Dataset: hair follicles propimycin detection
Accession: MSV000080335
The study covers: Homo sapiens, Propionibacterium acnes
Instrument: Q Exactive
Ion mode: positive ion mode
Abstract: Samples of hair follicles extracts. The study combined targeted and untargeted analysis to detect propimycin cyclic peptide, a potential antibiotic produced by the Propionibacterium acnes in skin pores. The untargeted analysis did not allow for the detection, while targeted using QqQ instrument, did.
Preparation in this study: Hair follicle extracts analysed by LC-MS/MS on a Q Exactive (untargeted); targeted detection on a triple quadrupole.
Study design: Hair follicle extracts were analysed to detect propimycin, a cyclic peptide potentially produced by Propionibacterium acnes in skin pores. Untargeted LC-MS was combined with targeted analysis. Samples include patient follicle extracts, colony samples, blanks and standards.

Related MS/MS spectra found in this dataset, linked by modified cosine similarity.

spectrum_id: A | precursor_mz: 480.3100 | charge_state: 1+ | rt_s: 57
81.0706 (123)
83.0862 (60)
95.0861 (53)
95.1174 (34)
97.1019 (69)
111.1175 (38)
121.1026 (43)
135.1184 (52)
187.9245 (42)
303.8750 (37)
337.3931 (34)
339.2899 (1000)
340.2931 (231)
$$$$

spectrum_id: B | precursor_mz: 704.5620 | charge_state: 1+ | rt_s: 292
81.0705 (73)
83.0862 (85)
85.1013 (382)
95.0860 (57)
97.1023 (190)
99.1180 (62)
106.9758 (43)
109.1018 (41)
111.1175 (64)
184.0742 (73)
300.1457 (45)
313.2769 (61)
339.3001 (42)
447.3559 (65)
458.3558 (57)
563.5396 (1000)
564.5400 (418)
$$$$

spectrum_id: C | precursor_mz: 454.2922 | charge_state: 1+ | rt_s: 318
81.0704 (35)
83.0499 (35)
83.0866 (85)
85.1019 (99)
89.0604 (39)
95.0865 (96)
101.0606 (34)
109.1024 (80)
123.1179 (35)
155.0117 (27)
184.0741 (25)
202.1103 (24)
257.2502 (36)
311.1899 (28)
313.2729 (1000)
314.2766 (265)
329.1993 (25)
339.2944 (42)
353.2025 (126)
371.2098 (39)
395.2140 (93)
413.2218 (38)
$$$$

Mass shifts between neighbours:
A = C +C2H2 (26.0178)
B = A +C16H32 (224.2520)

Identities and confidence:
C: Fragments are those of a lysophosphatidylethanolamine. Mass fits LPE 16:0, C21H44NO7P, as [M+H]+.
A: Fragments are those of a lysophosphatidylethanolamine. Mass fits LPE 18:1, C23H46NO7P, as [M+H]+.
B: Composition C39H79NO7P+; not identified further. Class: Glycerophospholipids. (p = 0.97)
